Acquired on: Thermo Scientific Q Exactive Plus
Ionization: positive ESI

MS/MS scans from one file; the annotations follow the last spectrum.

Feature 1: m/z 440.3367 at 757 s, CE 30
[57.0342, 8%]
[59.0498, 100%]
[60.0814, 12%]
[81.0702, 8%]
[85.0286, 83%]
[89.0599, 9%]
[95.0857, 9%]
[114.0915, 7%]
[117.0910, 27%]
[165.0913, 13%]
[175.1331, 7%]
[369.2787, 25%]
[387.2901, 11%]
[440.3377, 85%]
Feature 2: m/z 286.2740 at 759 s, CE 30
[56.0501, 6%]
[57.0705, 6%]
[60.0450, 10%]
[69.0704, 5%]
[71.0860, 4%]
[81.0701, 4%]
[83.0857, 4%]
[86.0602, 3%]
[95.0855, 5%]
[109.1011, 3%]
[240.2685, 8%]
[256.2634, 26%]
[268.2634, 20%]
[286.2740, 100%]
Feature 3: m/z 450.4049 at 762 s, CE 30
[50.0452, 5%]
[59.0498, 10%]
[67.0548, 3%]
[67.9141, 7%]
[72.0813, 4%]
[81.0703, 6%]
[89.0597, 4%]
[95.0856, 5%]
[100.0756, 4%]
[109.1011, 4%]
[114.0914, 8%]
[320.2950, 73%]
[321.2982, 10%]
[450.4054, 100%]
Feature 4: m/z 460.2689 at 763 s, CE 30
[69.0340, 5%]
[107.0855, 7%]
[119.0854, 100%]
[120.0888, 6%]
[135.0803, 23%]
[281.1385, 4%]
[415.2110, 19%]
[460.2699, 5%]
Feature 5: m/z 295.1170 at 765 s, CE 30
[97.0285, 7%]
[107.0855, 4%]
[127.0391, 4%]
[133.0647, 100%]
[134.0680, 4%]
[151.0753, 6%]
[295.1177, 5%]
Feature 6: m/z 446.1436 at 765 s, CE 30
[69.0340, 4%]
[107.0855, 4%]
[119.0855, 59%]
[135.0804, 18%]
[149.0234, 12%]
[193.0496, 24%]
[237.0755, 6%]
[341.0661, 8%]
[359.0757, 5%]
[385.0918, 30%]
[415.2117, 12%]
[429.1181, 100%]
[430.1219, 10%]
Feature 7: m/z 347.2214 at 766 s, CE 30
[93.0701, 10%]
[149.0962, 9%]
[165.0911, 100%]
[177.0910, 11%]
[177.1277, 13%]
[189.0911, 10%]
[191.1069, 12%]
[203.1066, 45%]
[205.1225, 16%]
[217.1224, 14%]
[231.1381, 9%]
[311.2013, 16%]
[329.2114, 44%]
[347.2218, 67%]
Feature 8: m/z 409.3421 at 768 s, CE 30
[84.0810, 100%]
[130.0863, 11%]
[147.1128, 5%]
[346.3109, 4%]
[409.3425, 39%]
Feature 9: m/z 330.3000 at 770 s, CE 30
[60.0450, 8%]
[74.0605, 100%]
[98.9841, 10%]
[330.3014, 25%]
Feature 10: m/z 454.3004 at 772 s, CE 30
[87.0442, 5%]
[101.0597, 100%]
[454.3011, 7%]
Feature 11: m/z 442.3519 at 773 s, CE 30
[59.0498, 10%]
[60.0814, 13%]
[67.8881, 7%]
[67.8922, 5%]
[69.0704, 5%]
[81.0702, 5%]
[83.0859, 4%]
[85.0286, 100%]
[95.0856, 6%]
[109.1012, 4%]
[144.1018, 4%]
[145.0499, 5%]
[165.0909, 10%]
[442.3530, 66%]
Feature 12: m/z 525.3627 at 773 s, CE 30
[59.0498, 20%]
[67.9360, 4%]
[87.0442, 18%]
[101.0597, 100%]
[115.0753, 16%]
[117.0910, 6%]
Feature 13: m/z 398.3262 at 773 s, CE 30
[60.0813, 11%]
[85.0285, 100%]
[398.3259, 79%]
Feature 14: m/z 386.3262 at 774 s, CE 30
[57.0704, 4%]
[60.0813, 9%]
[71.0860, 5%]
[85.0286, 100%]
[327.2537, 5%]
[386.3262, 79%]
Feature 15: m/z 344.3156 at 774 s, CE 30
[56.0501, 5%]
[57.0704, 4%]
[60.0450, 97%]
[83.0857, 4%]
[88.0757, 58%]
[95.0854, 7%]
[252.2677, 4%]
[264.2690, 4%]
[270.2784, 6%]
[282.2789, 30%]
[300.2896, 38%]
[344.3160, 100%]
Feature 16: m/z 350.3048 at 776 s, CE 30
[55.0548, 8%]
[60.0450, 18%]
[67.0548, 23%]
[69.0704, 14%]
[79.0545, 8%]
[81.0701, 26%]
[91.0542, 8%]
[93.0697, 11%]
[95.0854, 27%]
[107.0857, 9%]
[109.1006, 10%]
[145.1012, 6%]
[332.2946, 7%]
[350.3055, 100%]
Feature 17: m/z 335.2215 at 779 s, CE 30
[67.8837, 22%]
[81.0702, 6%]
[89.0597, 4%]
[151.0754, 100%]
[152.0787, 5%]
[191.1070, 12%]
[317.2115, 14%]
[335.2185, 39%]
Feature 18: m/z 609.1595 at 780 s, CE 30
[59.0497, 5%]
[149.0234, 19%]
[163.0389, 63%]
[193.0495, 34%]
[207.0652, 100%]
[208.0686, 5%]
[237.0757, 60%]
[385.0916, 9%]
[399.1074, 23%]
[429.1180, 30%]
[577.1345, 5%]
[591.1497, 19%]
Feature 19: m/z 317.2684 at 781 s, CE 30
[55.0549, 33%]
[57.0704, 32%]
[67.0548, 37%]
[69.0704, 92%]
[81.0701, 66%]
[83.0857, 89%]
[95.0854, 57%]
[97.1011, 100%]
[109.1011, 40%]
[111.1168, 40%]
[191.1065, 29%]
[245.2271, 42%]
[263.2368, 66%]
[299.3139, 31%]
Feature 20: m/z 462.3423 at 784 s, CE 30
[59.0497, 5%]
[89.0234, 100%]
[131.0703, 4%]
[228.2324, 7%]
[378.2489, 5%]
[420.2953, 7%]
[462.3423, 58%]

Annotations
1 (440.3367): Fragments are those of a acylcarnitine. Mass fits CAR 18:2;O, C25H45NO5, as [M+H]+.
Assigned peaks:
440.3377 C25H46NO5+ (precursor)
387.2901 C25H39O3+ (2 H2O + NH3 lost)
369.2787 C25H37O2+ (H9NO3 lost)
175.1331 C9H19O3+
165.0913 C10H13O2+
117.0910 C6H13O2+
114.0915 C6H12NO+
95.0857 C7H11+
85.0286 C4H5O2+
81.0702 C6H9+
60.0814 C3H10N+
59.0498 C3H7O+
57.0342 C3H5O+
2 (286.2740): The ion is C17H36NO2+. Likely class: Organooxygen compounds.
Assigned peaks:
286.2740 C17H36NO2+ (precursor)
268.2634 C17H34NO+ (H2O lost)
256.2634 C16H34NO+ (CH2O lost)
240.2685 C16H34N+ (CH2O2 lost)
109.1011 C8H13+
95.0855 C7H11+
86.0602 C4H8NO+
83.0857 C6H11+
81.0701 C6H9+
71.0860 C5H11+
69.0704 C5H9+
60.0450 C2H6NO+
57.0705 C4H9+
56.0501 C3H6N+
3 (450.4049): Tentative composition C27H52N3O2+.
Assigned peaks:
450.4054 C27H52N3O2+ (precursor)
320.2950 C21H38NO+
114.0914 C6H12NO+
109.1011 C8H13+
100.0756 C5H10NO+
95.0856 C7H11+
81.0703 C6H9+
72.0813 C4H10N+
67.0548 C5H7+
59.0498 C3H7O+
4 (460.2689): Formula only (level 4): ion C26H38NO6+; adduct uncertain.
Assigned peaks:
460.2699 C26H38NO6+ (precursor)
415.2110 C24H31O6+ (C2H7N lost)
281.1385 C15H21O5+
135.0803 C9H11O+
119.0854 C9H11+
107.0855 C8H11+
69.0340 C4H5O+
5 (295.1170): The ion is C15H19O6+.
Assigned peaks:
295.1177 C15H19O6+ (precursor)
151.0753 C9H11O2+
133.0647 C9H9O+
127.0391 C6H7O3+
107.0855 C8H11+
97.0285 C5H5O2+
6 (446.1436): The ion is C22H24NO9+. Another ion of the same compound would help confirm this.
Assigned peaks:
429.1181 C22H21O9+ (NH3 lost)
385.0918 C20H17O8+ (C2H7NO lost)
359.0757 C18H15O8+ (C4H9NO lost)
341.0661 C18H13O7+
237.0755 C12H13O5+
193.0496 C10H9O4+
149.0234 C8H5O3+
135.0804 C9H11O+
119.0855 C9H11+
107.0855 C8H11+
69.0340 C4H5O+
7 (347.2214): The ion is C21H31O4+.
Assigned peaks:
347.2218 C21H31O4+ (precursor)
329.2114 C21H29O3+ (H2O lost)
311.2013 C21H27O2+ (2 H2O lost)
231.1381 C15H19O2+
217.1224 C14H17O2+
205.1225 C13H17O2+
203.1066 C13H15O2+
191.1069 C12H15O2+
189.0911 C12H13O2+
177.1277 C12H17O+
177.0910 C11H13O2+
165.0911 C10H13O2+
149.0962 C10H13O+
93.0701 C7H9+
8 (409.3421): Likely formula C24H44N2O3 ([M+H]+, ion C24H45N2O3+).
Assigned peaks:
409.3425 C24H45N2O3+ (precursor)
346.3109 C23H40NO+ (CH5NO2 lost)
147.1128 C6H15N2O2+
130.0863 C6H12NO2+
84.0810 C5H10N+
9 (330.3000): The ion is C19H40NO3+.
Assigned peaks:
330.3014 C19H40NO3+ (precursor)
74.0605 C3H8NO+
60.0450 C2H6NO+
10 (454.3004): Best formula C21H40O9 as [M+NH4]+; not identified further.
Assigned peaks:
454.3011 C21H44NO9+ (precursor)
101.0597 C5H9O2+
87.0442 C4H7O2+
11 (442.3519): Lipid: CAR 18:1;O (C25H47NO5, [M+H]+). Only the carbons, unsaturation and extra oxygens of the chain are known.
Assigned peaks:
442.3530 C25H48NO5+ (precursor)
165.0909 C10H13O2+
145.0499 C6H9O4+
144.1018 C7H14NO2+
109.1012 C8H13+
95.0856 C7H11+
85.0286 C4H5O2+
83.0859 C6H11+
81.0702 C6H9+
69.0704 C5H9+
60.0814 C3H10N+
59.0498 C3H7O+
12 (525.3627): The ion is C26H53O10+.
Assigned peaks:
117.0910 C6H13O2+
115.0753 C6H11O2+
101.0597 C5H9O2+
87.0442 C4H7O2+
59.0498 C3H7O+
Chance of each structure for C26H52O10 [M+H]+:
CC(=O)OCCCOCCCOCCCOCCCOCCCOCCCOCCCOCCCO 0.14
not listed 0.86
13 (398.3262): The ion is C23H44NO4+.
Assigned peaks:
398.3259 C23H44NO4+ (precursor)
85.0285 C4H5O2+
60.0813 C3H10N+
14 (386.3262): Fragments are those of a acylcarnitine. Mass fits CAR 15:0, C22H43NO4, as [M+H]+. The spectrum gives chain length, not branching or attachment site.
Assigned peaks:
386.3262 C22H44NO4+ (precursor)
327.2537 C19H35O4+ (C3H9N lost)
85.0286 C4H5O2+
71.0860 C5H11+
60.0813 C3H10N+
57.0704 C4H9+
15 (344.3156): Likely formula C20H41NO3 ([M+H]+, ion C20H42NO3+).
Assigned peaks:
344.3160 C20H42NO3+ (precursor)
300.2896 C18H38NO2+ (C2H4O lost)
282.2789 C18H36NO+ (C2H6O2 lost)
270.2784 C17H36NO+ (C3H6O2 lost)
264.2690 C18H34N+ (C2H8O3 lost)
252.2677 C17H34N+ (C3H8O3 lost)
95.0854 C7H11+
88.0757 C4H10NO+
83.0857 C6H11+
60.0450 C2H6NO+
57.0704 C4H9+
56.0501 C3H6N+
Chance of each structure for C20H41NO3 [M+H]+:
4-(hydroxymethyl)-2-methyl-6-tetradecyl-1,3-oxazinan-5-ol, CCCCCCCCCCCCCCC1OC(C)NC(CO)C1O 0.39
not listed 0.61
16 (350.3048): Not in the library, but it fragments like rosiptor (C=C1CCC2C(CN)C(C3(C)CCC(O)CC3CO)CCC12C) offset by +28.0313 = +C2H4. Ion C22H40NO2+, neutral C22H39NO2. Treat the relationship as a lead only.
Assigned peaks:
350.3055 C22H40NO2+ (precursor)
332.2946 C22H38NO+ (H2O lost)
145.1012 C11H13+
109.1006 C8H13+
107.0857 C8H11+
95.0854 C7H11+
93.0697 C7H9+
91.0542 C7H7+
81.0701 C6H9+
79.0545 C6H7+
69.0704 C5H9+
67.0548 C5H7+
55.0548 C4H7+
17 (335.2215): The ion is C20H31O4+.
Assigned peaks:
335.2185 C20H31O4+ (precursor)
317.2115 C20H29O3+ (H2O lost)
191.1070 C12H15O2+
151.0754 C9H11O2+
81.0702 C6H9+
18 (609.1595): Likely formula C31H28O13 ([M+H]+, ion C31H29O13+).
Assigned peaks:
591.1497 C31H27O12+ (H2O lost)
577.1345 C30H25O12+ (CH4O lost)
429.1180 C22H21O9+
399.1074 C21H19O8+
385.0916 C20H17O8+
237.0757 C12H13O5+
207.0652 C11H11O4+
193.0495 C10H9O4+
163.0389 C9H7O3+
149.0234 C8H5O3+
59.0497 C3H7O+
19 (317.2684): Likely formula C18H36O4 ([M+H]+, ion C18H37O4+).
Assigned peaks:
263.2368 C18H31O+ (3 H2O lost)
245.2271 C18H29+ (H8O4 lost)
111.1168 C8H15+
109.1011 C8H13+
97.1011 C7H13+
95.0854 C7H11+
83.0857 C6H11+
81.0701 C6H9+
69.0704 C5H9+
67.0548 C5H7+
57.0704 C4H9+
55.0549 C4H7+
20 (462.3423): The ion is best explained as C24H48NO7+.
Assigned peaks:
462.3423 C24H48NO7+ (precursor)
420.2953 C21H42NO7+ (C3H6 lost)
378.2489 C18H36NO7+ (C6H12 lost)
228.2324 C14H30NO+
131.0703 C6H11O3+
89.0234 C3H5O3+
59.0497 C3H7O+
